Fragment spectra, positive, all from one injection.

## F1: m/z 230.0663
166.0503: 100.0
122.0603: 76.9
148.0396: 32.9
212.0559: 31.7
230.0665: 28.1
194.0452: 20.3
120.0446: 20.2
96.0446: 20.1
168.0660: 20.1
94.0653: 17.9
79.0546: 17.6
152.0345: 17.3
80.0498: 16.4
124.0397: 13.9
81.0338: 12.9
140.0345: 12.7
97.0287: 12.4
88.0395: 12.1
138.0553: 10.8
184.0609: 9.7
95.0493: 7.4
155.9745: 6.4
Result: The ion is C9H12NO6+. tR 97 s.
Fragment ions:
- 79.0546: C6H7+
- 80.0498: C5H6N+
- 81.0338: C5H5O+
- 88.0395: C3H6NO2+
- 94.0653: C6H8N+
- 95.0493: C6H7O+
- 96.0446: C5H6NO+
- 97.0287: C5H5O2+
- 120.0446: C7H6NO+
- 122.0603: C7H8NO+
- 124.0397: C6H6NO2+
- 138.0553: C7H8NO2+ loss of C2H4O4
- 140.0345: C6H6NO3+ loss of C3H6O3
- 148.0396: C8H6NO2+ loss of CH6O4
- 152.0345: C7H6NO3+ loss of C2H6O3
- 166.0503: C8H8NO3+ loss of CH2O2 + H2O
- 168.0660: C8H10NO3+ loss of CH2O3
- 184.0609: C8H10NO4+ loss of CH2O2
- 194.0452: C9H8NO4+ loss of 2 H2O
- 212.0559: C9H10NO5+ loss of H2O
- 230.0665: C9H12NO6+ (precursor)

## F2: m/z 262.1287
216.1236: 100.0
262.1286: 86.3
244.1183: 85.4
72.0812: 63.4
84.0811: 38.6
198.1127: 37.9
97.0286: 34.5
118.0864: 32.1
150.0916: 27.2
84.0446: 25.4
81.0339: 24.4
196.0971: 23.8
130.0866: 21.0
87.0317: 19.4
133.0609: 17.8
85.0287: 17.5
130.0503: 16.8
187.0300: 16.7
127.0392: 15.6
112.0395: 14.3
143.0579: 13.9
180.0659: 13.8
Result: The ion is C11H20NO6+. Class: Carboxylic acids and derivatives. tR 98 s.
Ranked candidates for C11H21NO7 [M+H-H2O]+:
- 0.15 N-(1-Deoxy-1-fructosyl)valine, CC(C)C(NCC1(O)OC(CO)C(O)C1O)C(=O)O
- 0.10 CC(C)C(NCC(=O)C(O)C(O)C(O)CO)C(=O)O
- 0.04 N-(1-deoxy-fructopyranos-1-yl)-valine betaine, CC(C)C(NCC1(O)OCC(O)C(O)C1O)C(=O)O
- 0.71 other
Fragment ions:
- 72.0812: C4H10N+
- 81.0339: C5H5O+
- 84.0446: C4H6NO+
- 84.0811: C5H10N+
- 85.0287: C4H5O2+
- 97.0286: C5H5O2+
- 112.0395: C5H6NO2+
- 118.0864: C5H12NO2+
- 127.0392: C6H7O3+
- 130.0503: C5H8NO3+
- 130.0866: C6H12NO2+
- 150.0916: C9H12NO+
- 180.0659: C9H10NO3+ loss of C2H10O3
- 196.0971: C10H14NO3+ loss of CH6O3
- 198.1127: C10H16NO3+ loss of CH2O2 + H2O
- 216.1236: C10H18NO4+ loss of CH2O2
- 244.1183: C11H18NO5+ loss of H2O
- 262.1286: C11H20NO6+ (precursor)

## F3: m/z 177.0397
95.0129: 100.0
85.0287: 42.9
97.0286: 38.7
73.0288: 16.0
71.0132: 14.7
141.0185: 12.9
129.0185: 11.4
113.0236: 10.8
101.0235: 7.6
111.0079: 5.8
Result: Neutral formula C6H8O6 ([M+H]+); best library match Ascorbic acid, SMILES OC(CO)C1OC(=O)C(O)=C1O. Alternative with the same formula: OCC(O)c1oc(O)c(O)c1O. (Organoheterocyclic compounds / Dihydrofurans). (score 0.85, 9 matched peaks). tR 98 s.
Fragment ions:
- 71.0132: C3H3O2+
- 73.0288: C3H5O2+
- 85.0287: C4H5O2+ loss of C2H4O4
- 95.0129: C5H3O2+ loss of CH6O4
- 97.0286: C5H5O2+ loss of CH4O4
- 101.0235: C4H5O3+ loss of C2H4O3
- 111.0079: C5H3O3+ loss of CH6O3
- 113.0236: C5H5O3+ loss of CH2O2 + H2O
- 129.0185: C5H5O4+ loss of CH4O2
- 141.0185: C6H5O4+ loss of 2 H2O

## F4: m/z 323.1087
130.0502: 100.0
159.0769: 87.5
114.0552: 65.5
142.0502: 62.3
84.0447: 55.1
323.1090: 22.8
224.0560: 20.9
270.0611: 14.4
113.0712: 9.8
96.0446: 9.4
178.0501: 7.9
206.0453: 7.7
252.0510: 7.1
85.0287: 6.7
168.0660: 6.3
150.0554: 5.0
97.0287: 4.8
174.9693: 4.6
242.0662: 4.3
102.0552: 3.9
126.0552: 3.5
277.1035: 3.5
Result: Likely formula C11H18N2O9 ([M+H]+, ion C11H19N2O9+). Class: Carboxylic acids and derivatives. tR 100 s.
Ranked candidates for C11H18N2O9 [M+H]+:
- 0.10 NC(=O)CCC(NCC1(O)OC(C(=O)O)C(O)C1O)C(=O)O (in silico)
- 0.90 other
Fragment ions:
- 84.0447: C4H6NO+
- 85.0287: C4H5O2+
- 96.0446: C5H6NO+
- 97.0287: C5H5O2+
- 113.0712: C5H9N2O+
- 114.0552: C5H8NO2+
- 130.0502: C5H8NO3+
- 142.0502: C6H8NO3+
- 150.0554: C8H8NO2+
- 159.0769: C6H11N2O3+
- 168.0660: C8H10NO3+
- 178.0501: C9H8NO3+
- 206.0453: C10H8NO4+
- 224.0560: C10H10NO5+ loss of CH9NO4
- 242.0662: C10H12NO6+ loss of CH7NO3
- 252.0510: C11H10NO6+ loss of H9NO3
- 270.0611: C11H12NO7+ loss of 2 H2O + NH3
- 323.1090: C11H19N2O9+ (precursor)

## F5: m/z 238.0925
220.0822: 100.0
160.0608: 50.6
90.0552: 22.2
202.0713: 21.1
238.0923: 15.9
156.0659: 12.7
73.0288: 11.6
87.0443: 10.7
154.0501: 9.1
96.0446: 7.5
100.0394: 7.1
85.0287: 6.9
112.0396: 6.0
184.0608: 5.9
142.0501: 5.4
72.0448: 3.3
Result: Likely formula C8H15NO7 ([M+H]+, ion C8H16NO7+). tR 100 s.
Ranked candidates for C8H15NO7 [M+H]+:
- 0.07 2-(2,3,4,5,6-pentahydroxyhexylideneamino)acetic acid, O=C(O)CN=CC(O)C(O)C(O)C(O)CO
- 0.06 CC(NC(=O)C(O)C(O)C(O)CO)C(=O)O (in silico)
- 0.06 O=CC(NCC(=O)O)C(O)C(O)C(O)CO
- 0.81 other
Fragment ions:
- 73.0288: C3H5O2+
- 85.0287: C4H5O2+
- 87.0443: C4H7O2+
- 90.0552: C3H8NO2+
- 96.0446: C5H6NO+
- 100.0394: C4H6NO2+
- 112.0396: C5H6NO2+
- 142.0501: C6H8NO3+ loss of C2H8O4
- 154.0501: C7H8NO3+ loss of CH8O4
- 156.0659: C7H10NO3+ loss of CH6O4
- 160.0608: C6H10NO4+ loss of C2H6O3
- 184.0608: C8H10NO4+ loss of 3 H2O
- 202.0713: C8H12NO5+ loss of 2 H2O
- 220.0822: C8H14NO6+ loss of H2O
- 238.0923: C8H16NO7+ (precursor)

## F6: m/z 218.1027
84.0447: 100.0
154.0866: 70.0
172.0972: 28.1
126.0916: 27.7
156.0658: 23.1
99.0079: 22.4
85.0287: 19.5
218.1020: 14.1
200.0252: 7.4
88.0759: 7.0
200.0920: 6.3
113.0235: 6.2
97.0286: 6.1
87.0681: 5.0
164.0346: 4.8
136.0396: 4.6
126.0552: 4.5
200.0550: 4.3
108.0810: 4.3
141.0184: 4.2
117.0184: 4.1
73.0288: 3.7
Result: Likely formula C9H15NO5 ([M+H]+, ion C9H16NO5+). Class: Carboxylic acids and derivatives. tR 101 s.
Ranked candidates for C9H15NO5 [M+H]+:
- 0.10 CC(=O)C(C)NC(CCC(=O)O)C(=O)O (in silico)
- 0.04 6-amino-3,3-dimethyl-2-oxoheptanedioic acid, CC(C)(CCC(N)C(=O)O)C(=O)C(=O)O
- 0.86 other
Fragment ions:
- 84.0447: C4H6NO+
- 85.0287: C4H5O2+
- 88.0759: C4H10NO+
- 97.0286: C5H5O2+
- 99.0079: C4H3O3+
- 108.0810: C7H10N+
- 113.0235: C5H5O3+
- 117.0184: C4H5O4+
- 126.0552: C6H8NO2+ loss of C3H8O3
- 126.0916: C7H12NO+ loss of C2H4O4
- 136.0396: C7H6NO2+ loss of C2H10O3
- 141.0184: C6H5O4+ loss of C3H11NO
- 154.0866: C8H12NO2+ loss of CH2O2 + H2O
- 156.0658: C7H10NO3+ loss of C2H6O2
- 172.0972: C8H14NO3+ loss of CH2O2
- 200.0920: C9H14NO4+ loss of H2O
- 218.1020: C9H16NO5+ (precursor)

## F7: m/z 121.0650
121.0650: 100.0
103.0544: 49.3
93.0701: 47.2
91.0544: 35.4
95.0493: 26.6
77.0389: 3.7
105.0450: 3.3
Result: The ion is C8H9O+. tR 102 s.
Fragment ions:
- 77.0389: C6H5+ loss of C2H4O
- 91.0544: C7H7+ loss of CH2O
- 93.0701: C7H9+ loss of CO
- 95.0493: C6H7O+ loss of C2H2
- 103.0544: C8H7+ loss of H2O
- 121.0650: C8H9O+ (precursor)

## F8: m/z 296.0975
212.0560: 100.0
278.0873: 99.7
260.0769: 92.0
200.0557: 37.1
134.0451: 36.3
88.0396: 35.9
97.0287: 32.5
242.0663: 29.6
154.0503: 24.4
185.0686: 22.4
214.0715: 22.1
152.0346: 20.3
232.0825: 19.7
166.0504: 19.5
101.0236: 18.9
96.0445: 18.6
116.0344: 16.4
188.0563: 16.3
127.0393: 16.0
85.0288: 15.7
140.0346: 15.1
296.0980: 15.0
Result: Likely formula C10H17NO9 ([M+H]+, ion C10H18NO9+). Class: Carboxylic acids and derivatives. tR 102 s.
Ranked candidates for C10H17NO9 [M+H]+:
- 0.27 O=C(O)CC(NCC(=O)C(O)C(O)C(O)CO)C(=O)O
- 0.06 O=C(O)CC(NCC1(O)OC(CO)C(O)C1O)C(=O)O
- 0.67 other
Fragment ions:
- 85.0288: C4H5O2+
- 88.0396: C3H6NO2+
- 96.0445: C5H6NO+
- 97.0287: C5H5O2+
- 101.0236: C4H5O3+
- 116.0344: C4H6NO3+
- 127.0393: C6H7O3+
- 134.0451: C4H8NO4+
- 140.0346: C6H6NO3+
- 152.0346: C7H6NO3+
- 154.0503: C7H8NO3+
- 166.0504: C8H8NO3+
- 185.0686: C8H11NO4+•
- 188.0563: C7H10NO5+
- 200.0557: C8H10NO5+ loss of C2H8O4
- 212.0560: C9H10NO5+ loss of CH8O4
- 214.0715: C9H12NO5+ loss of CH6O4
- 232.0825: C9H14NO6+ loss of CH2O2 + H2O
- 242.0663: C10H12NO6+ loss of 3 H2O
- 260.0769: C10H14NO7+ loss of 2 H2O
- 278.0873: C10H16NO8+ loss of H2O
- 296.0980: C10H18NO9+ (precursor)

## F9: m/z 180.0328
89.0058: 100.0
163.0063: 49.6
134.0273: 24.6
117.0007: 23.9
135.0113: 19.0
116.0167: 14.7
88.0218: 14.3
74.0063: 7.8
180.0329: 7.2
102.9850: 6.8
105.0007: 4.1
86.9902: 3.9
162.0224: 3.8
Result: [M+H]+, C5H9NO4S, NC(CSCC(=O)O)C(=O)O, S-carboxymethyl-l-cysteine [level 2]. (Carboxylic acids and derivatives). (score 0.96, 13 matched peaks). tR 103 s.
Fragment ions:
- 74.0063: C2H4NS+
- 86.9902: C3H3OS+ loss of C2H7NO3
- 88.0218: C3H6NS+ loss of C2H4O4
- 89.0058: C3H5OS+ loss of C2H5NO3
- 102.9850: C3H3O2S+ loss of C2H7NO2
- 105.0007: C3H5O2S+ loss of C2H5NO2
- 116.0167: C4H6NOS+ loss of CH2O2 + H2O
- 117.0007: C4H5O2S+ loss of CH5NO2
- 134.0273: C4H8NO2S+ loss of CH2O2
- 135.0113: C4H7O3S+ loss of CH3NO
- 162.0224: C5H8NO3S+ loss of H2O
- 163.0063: C5H7O4S+ loss of NH3
- 180.0329: C5H10NO4S+ (precursor)

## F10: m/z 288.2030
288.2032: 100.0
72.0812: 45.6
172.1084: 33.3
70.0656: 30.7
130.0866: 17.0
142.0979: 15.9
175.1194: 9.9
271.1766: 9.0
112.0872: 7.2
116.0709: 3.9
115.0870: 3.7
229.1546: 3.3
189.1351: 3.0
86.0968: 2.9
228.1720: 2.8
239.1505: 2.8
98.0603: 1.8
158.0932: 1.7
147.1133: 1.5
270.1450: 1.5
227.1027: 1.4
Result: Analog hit: Valylarginine | CC(C)C(N)C(=O)NC(CCCN=C(N)N)C(=O)O | [M+H]+ | delta +14.0157 | +CH2. 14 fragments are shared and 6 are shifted. That gives C12H25N5O3 ([M+H]+). Likely change: one more CH2 (methylated form or homolog). The scaffold is a hypothesis. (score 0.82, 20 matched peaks). tR 103 s.
Fragment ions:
- 70.0656: C4H8N+
- 72.0812: C4H10N+
- 86.0968: C5H12N+
- 98.0603: C5H8NO+
- 112.0872: C5H10N3+
- 115.0870: C5H11N2O+
- 116.0709: C5H10NO2+
- 130.0866: C6H12NO2+
- 142.0979: C6H12N3O+
- 147.1133: C6H15N2O2+
- 158.0932: C6H12N3O2+
- 172.1084: C7H14N3O2+
- 175.1194: C6H15N4O2+
- 189.1351: C7H17N4O2+ loss of C5H9NO
- 228.1720: C11H22N3O2+ loss of CH4N2O
- 229.1546: C11H21N2O3+ loss of CH5N3
- 239.1505: C11H19N4O2+ loss of CH7NO
- 271.1766: C12H23N4O3+ loss of NH3
- 288.2032: C12H26N5O3+ (precursor)

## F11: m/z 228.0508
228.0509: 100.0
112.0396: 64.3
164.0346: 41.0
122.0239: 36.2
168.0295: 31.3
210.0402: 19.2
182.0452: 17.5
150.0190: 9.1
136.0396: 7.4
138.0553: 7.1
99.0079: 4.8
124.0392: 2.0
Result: Likely formula C9H9NO6 ([M+H]+, ion C9H10NO6+). Class: Carboxylic acids and derivatives. tR 103 s.
Fragment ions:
- 99.0079: C4H3O3+
- 112.0396: C5H6NO2+
- 122.0239: C6H4NO2+
- 136.0396: C7H6NO2+ loss of C2H4O4
- 138.0553: C7H8NO2+ loss of C2H2O4
- 150.0190: C7H4NO3+ loss of C2H6O3
- 164.0346: C8H6NO3+ loss of CH2O2 + H2O
- 168.0295: C7H6NO4+ loss of C2H4O2
- 182.0452: C8H8NO4+ loss of CH2O2
- 210.0402: C9H8NO5+ loss of H2O
- 228.0509: C9H10NO6+ (precursor)

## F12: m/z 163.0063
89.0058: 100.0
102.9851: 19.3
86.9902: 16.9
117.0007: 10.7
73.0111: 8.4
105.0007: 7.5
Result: The ion is C5H7O4S+. tR 103 s.
Fragment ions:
- 73.0111: C3H5S+ loss of C2H2O4
- 86.9902: C3H3OS+ loss of C2H4O3
- 89.0058: C3H5OS+ loss of C2H2O3
- 102.9851: C3H3O2S+ loss of C2H4O2
- 105.0007: C3H5O2S+ loss of C2H2O2
- 117.0007: C4H5O2S+ loss of CH2O2

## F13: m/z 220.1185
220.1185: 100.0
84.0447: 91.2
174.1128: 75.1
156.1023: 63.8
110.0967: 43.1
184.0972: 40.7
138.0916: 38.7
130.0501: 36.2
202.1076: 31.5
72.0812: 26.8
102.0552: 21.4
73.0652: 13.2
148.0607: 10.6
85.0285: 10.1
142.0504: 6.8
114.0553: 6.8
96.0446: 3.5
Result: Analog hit: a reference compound | CC(CO)NC(CCC(=O)O)C(=O)O | [M+H]+ | delta +14.0157 | +CH2. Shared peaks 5, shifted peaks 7. Likely C9H17NO5, observed as [M+H]+. Probably one more CH2 (methylated form or homolog); the site is not known. The scaffold is a hypothesis. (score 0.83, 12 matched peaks). tR 106 s.
Fragment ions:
- 72.0812: C4H10N+
- 84.0447: C4H6NO+
- 102.0552: C4H8NO2+
- 110.0967: C7H12N+
- 114.0553: C5H8NO2+
- 130.0501: C5H8NO3+ loss of C4H10O2
- 138.0916: C8H12NO+ loss of CH6O4
- 148.0607: C5H10NO4+ loss of C4H8O
- 156.1023: C8H14NO2+ loss of CH2O2 + H2O
- 174.1128: C8H16NO3+ loss of CH2O2
- 184.0972: C9H14NO3+ loss of 2 H2O
- 202.1076: C9H16NO4+ loss of H2O
- 220.1185: C9H18NO5+ (precursor)

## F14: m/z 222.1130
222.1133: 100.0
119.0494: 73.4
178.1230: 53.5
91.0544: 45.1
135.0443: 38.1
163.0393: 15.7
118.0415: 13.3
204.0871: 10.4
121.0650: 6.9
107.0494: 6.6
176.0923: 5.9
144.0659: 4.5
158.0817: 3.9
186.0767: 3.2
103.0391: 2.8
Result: The ion is C12H16NO3+. tR 107 s.
Fragment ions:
- 91.0544: C7H7+
- 107.0494: C7H7O+
- 118.0415: C8H6O+•
- 119.0494: C8H7O+
- 121.0650: C8H9O+
- 135.0443: C8H7O2+ loss of C4H9NO
- 144.0659: C6H10NO3+ loss of C6H6
- 158.0817: C7H12NO3+ loss of C5H4
- 163.0393: C9H7O3+ loss of C3H9N
- 178.1230: C11H16NO+ loss of CO2
- 222.1133: C12H16NO3+ (precursor)

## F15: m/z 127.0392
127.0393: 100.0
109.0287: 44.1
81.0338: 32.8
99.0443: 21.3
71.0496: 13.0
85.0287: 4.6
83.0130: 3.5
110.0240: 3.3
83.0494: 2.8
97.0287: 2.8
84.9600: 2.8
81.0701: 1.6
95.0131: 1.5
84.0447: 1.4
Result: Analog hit: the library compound | Cc1cc(O)c(C)o1 | [M+H]+ | delta +13.9793 | +O -H2. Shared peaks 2, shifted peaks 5. Formula C6H6O3, [M+H]+. The scaffold is a hypothesis. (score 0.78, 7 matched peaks). tR 109 s.
Fragment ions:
- 71.0496: C4H7O+ loss of C2O2
- 81.0338: C5H5O+ loss of CH2O2
- 83.0130: C4H3O2+ loss of C2H4O
- 85.0287: C4H5O2+ loss of C2H2O
- 99.0443: C5H7O2+ loss of CO
- 109.0287: C6H5O2+ loss of H2O
- 127.0393: C6H7O3+ (precursor)

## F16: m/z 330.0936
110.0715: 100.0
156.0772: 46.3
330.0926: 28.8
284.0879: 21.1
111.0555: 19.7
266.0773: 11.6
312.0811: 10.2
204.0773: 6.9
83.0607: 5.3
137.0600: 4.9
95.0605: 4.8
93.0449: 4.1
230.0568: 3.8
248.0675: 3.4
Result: Likely formula C12H15N3O8 ([M+H]+, ion C12H16N3O8+). Class: Carboxylic acids and derivatives. tR 109 s.
Ranked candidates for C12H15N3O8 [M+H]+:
- 0.13 O=C(O)CC(O)(CC(=O)NC(Cc1cnc[nH]1)C(=O)O)C(=O)O (in silico)
- 0.06 O=C(O)CC(O)(CC(=O)O)C(=O)NC(Cc1cnc[nH]1)C(=O)O (in silico)
- 0.81 other
Fragment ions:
- 83.0607: C4H7N2+
- 93.0449: C5H5N2+
- 95.0605: C5H7N2+
- 110.0715: C5H8N3+
- 111.0555: C5H7N2O+
- 137.0600: C8H9O2+
- 156.0772: C6H10N3O2+
- 204.0773: C10H10N3O2+
- 266.0773: C11H12N3O5+ loss of CH2O2 + H2O
- 284.0879: C11H14N3O6+ loss of CH2O2
- 330.0926: C12H16N3O8+ (precursor)

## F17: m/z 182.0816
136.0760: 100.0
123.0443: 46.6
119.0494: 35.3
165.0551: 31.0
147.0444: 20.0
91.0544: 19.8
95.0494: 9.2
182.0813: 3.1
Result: The ion is C9H12NO3+. Class: Carboxylic acids and derivatives. tR 110 s.
Fragment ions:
- 91.0544: C7H7+ loss of C2H5NO3
- 95.0494: C6H7O+ loss of C3H5NO2
- 119.0494: C8H7O+ loss of CH5NO2
- 123.0443: C7H7O2+ loss of C2H5NO
- 136.0760: C8H10NO+ loss of CH2O2
- 147.0444: C9H7O2+ loss of H2O + NH3
- 165.0551: C9H9O3+ loss of NH3
- 182.0813: C9H12NO3+ (precursor)

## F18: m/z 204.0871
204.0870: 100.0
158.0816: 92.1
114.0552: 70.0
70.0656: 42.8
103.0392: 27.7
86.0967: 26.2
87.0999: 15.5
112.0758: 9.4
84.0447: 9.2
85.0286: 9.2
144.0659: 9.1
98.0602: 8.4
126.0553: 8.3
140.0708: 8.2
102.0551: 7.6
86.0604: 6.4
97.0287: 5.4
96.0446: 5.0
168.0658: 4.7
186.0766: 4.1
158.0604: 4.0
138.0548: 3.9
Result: The ion is C8H14NO5+. Class: Carboxylic acids and derivatives. tR 111 s.
Fragment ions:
- 70.0656: C4H8N+
- 84.0447: C4H6NO+
- 85.0286: C4H5O2+
- 86.0604: C4H8NO+
- 86.0967: C5H12N+
- 96.0446: C5H6NO+
- 97.0287: C5H5O2+
- 98.0602: C5H8NO+
- 102.0551: C4H8NO2+
- 103.0392: C4H7O3+
- 112.0758: C6H10NO+ loss of C2H4O4
- 114.0552: C5H8NO2+ loss of C3H6O3
- 126.0553: C6H8NO2+ loss of C2H6O3
- 138.0548: C7H8NO2+ loss of CH6O3
- 140.0708: C7H10NO2+ loss of CH2O2 + H2O
- 144.0659: C6H10NO3+ loss of C2H4O2
- 158.0816: C7H12NO3+ loss of CH2O2
- 168.0658: C8H10NO3+ loss of 2 H2O
- 186.0766: C8H12NO4+ loss of H2O
- 204.0870: C8H14NO5+ (precursor)

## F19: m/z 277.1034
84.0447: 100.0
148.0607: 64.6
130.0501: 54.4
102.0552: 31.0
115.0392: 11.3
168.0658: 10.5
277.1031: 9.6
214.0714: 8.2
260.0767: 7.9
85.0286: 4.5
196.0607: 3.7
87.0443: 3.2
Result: Putatively .gamma.-Glutamyl-L-glutamic Acid (C10H16N2O7, [M+H]+): NC(CCC(=O)NC(CCC(=O)O)C(=O)O)C(=O)O. Class: Carboxylic acids and derivatives. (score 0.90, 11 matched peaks). tR 111 s.
Fragment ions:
- 84.0447: C4H6NO+
- 85.0286: C4H5O2+
- 102.0552: C4H8NO2+ (piece *CCC(N)C(=O)O)
- 130.0501: C5H8NO3+ (piece *C(=O)CCC(N)C(=O)O)
- 148.0607: C5H10NO4+ (piece *NC(CCC(=O)O)C(=O)O)
- 168.0658: C8H10NO3+
- 196.0607: C9H10NO4+ loss of CH7NO3
- 214.0714: C9H12NO5+ loss of CH5NO2
- 260.0767: C10H14NO7+ loss of NH3
- 277.1031: C10H17N2O7+ (precursor)

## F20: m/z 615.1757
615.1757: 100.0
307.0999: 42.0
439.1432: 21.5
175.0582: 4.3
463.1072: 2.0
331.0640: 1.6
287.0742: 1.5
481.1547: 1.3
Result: Likely formula C21H36O19 ([M+Na]+, ion C21H36NaO19+). tR 112 s.
Fragment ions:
- 175.0582: C5H12NaO5+
- 307.0999: C10H20NaO9+
- 439.1432: C15H28NaO13+
- 615.1757: C21H36NaO19+ (precursor)

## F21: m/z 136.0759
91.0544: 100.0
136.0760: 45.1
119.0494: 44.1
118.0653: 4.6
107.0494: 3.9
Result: The ion is C8H10NO+. May be an in-source fragment. tR 113 s.
Fragment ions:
- 91.0544: C7H7+ loss of CH3NO
- 118.0653: C8H8N+ loss of H2O
- 119.0494: C8H7O+ loss of NH3
- 136.0760: C8H10NO+ (precursor)

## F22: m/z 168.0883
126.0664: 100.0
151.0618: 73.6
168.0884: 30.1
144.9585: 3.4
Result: Likely formula C6H9N5O ([M+H]+, ion C6H10N5O+). Class: Diazines. tR 114 s.
Fragment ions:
- 126.0664: C5H8N3O+ loss of CH2N2
- 151.0618: C6H7N4O+ loss of NH3
- 168.0884: C6H10N5O+ (precursor)

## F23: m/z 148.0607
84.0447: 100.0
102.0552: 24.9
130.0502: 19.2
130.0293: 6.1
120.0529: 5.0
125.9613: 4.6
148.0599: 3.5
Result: Level 2: glutamic acid | C5H9NO4 | [M+H]+ | C(N)(CCC(=O)O)C(=O)O. Compound class: Carboxylic acids and derivatives. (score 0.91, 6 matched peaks) May be an in-source fragment of F19. tR 114 s.
Fragment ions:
- 84.0447: C4H6NO+ loss of CH2O2 + H2O
- 102.0552: C4H8NO2+ loss of CH2O2
- 130.0502: C5H8NO3+ loss of H2O
- 148.0599: C5H10NO4+ (precursor)

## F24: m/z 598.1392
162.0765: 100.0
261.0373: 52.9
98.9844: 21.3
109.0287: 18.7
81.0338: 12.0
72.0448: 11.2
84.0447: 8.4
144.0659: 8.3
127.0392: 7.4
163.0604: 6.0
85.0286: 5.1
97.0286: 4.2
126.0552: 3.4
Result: The ion is C18H33NO19P+. Class: Organooxygen compounds. tR 116 s.
Fragment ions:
- 72.0448: C3H6NO+
- 81.0338: C5H5O+
- 84.0447: C4H6NO+
- 85.0286: C4H5O2+
- 97.0286: C5H5O2+
- 98.9844: H4O4P+
- 109.0287: C6H5O2+
- 127.0392: C6H7O3+
- 144.0659: C6H10NO3+
- 162.0765: C6H12NO4+
- 163.0604: C6H11O5+
- 261.0373: C6H14O9P+

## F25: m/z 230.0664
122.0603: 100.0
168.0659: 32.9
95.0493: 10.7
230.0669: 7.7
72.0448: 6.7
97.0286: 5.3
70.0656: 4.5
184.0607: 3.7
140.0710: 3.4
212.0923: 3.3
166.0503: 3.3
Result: The ion is C9H12NO6+. May be an in-source fragment. tR 117 s.
Fragment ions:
- 70.0656: C4H8N+
- 72.0448: C3H6NO+
- 95.0493: C6H7O+
- 97.0286: C5H5O2+
- 122.0603: C7H8NO+
- 168.0659: C8H10NO3+ loss of CH2O3
- 230.0669: C9H12NO6+ (precursor)

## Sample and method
Study organism: Solanum lycopersicum
Mass spectrometer: Q Exactive
This injection: method: Scherzo column, positive ESI, Q Exactive; extract: methanol-water (1:1)
Dataset: Tomato Endophyte Positive Mode
